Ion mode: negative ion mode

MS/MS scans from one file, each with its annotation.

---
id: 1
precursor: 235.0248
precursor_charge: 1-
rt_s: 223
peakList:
  119.050: 100  # C8H7O- (C3O5 lost)
  138.032: 47
  163.040: 44  # C9H7O3- (C2O3 lost)
  207.030: 52  # C10H7O5- (CO lost)
  235.025: 55  # C11H7O6- precursor
Result: Ion C11H7O6-, likely [M-H]- of C11H8O6; structure open. Confidence 0.97.

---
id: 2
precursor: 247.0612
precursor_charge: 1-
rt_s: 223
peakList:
  131.050: 27  # C9H7O- (C4H4O4 lost)
  175.040: 8  # C10H7O3- (C3H4O2 lost)
  202.079: 12
  203.035: 28  # C11H7O4- (C2H4O lost)
  204.043: 16  # C11H8O4-•
  231.030: 6  # C12H7O5- (CH4 lost)
  232.038: 71  # C12H8O5-•
  245.045: 7
  247.061: 100  # C13H11O5- precursor
Result: Ion C13H11O5-, likely [M-H]- of C13H12O5; structure open. Confidence 0.98.

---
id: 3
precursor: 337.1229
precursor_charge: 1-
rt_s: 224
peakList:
  99.057: 2  # C4H7N2O-
  141.067: 6  # C6H9N2O2- (C10H12O2S lost)
  147.045: 4  # C9H7O2- (C7H14N2O2S lost)
  164.072: 18  # C9H10NO2- (C7H11NO2S lost)
  172.044: 2  # C7H10NO2S- (C9H11NO2 lost)
  189.070: 7
  202.079: 4
  293.133: 3  # C15H21N2O2S- (CO2 lost)
  337.123: 100  # C16H21N2O4S- precursor
Result: Composition C16H21N2O4S-; not identified further. Confidence 1.00.

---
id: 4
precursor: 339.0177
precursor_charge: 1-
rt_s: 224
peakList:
  79.957: 5
  80.965: 1
  109.029: 1
  137.024: 4  # C7H5O3-
  152.011: 3
  153.019: 4
  187.076: 3
  202.079: 2
  213.055: 2
  241.050: 13  # C14H9O4- (H2O4S lost)
  242.057: 2
  243.029: 2
  244.037: 12  # C13H8O5-•
  259.061: 100  # C14H11O5- (SO3 lost)
  260.064: 1
  339.017: 55  # C14H11O8S- precursor
Result: Ion C14H11O8S-, likely [M-H]- of C14H12O8S; structure open. Confidence 0.96.

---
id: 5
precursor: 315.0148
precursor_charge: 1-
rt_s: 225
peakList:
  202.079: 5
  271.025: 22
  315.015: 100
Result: Ion C15H7O8-, likely [M-H]- of C15H8O8; structure open. Class: Anthracenes. Confidence 0.99.

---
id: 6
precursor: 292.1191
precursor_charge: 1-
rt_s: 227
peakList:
  176.035: 5  # C9H6NO3- (C6H12O2 lost)
  192.067: 12  # C10H10NO3- (C5H8O2 lost)
  202.079: 5
  232.098: 3  # C13H14NO3- (C2H4O2 lost)
  233.106: 4  # C13H15NO3-•
  260.093: 7  # C14H14NO4- (CH4O lost)
  292.119: 100  # C15H18NO5- precursor
Result: Composition C15H18NO5-; not identified further. Confidence 1.00.

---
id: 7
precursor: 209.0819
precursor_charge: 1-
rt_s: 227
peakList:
  137.061: 5  # C8H9O2- (C3H4O2 lost)
  165.056: 59  # C9H9O3- (C2H4O lost)
  202.079: 10
  209.082: 100  # C11H13O4- precursor
Result: Ion C11H13O4-, likely [M-H]- of C11H14O4; structure open. Confidence 0.93.

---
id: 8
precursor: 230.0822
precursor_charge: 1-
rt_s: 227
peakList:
  66.035: 100  # C4H4N- (C9H8O3 lost)
  119.050: 22  # C8H7O- (C5H5NO2 lost)
  163.040: 7  # C9H7O3- (C4H5N lost)
  202.079: 8
  230.082: 75  # C13H12NO3- precursor
Result: Ion C13H12NO3-, likely [M-H]- of C13H13NO3; structure open. Confidence 0.99.
Candidates for C13H13NO3 [M-H]-, with the chance of each: 3-(4-hydroxyphenyl)-2-pyrrol-1-ylpropanoic acid, O=C(O)C(Cc1ccc(O)cc1)n1cccc1 (0.22); 3-(4-hydroxyphenyl)-3-pyrrol-1-ylpropanoic acid, O=C(O)CC(c1ccc(O)cc1)n1cccc1 (0.03); other (0.75)
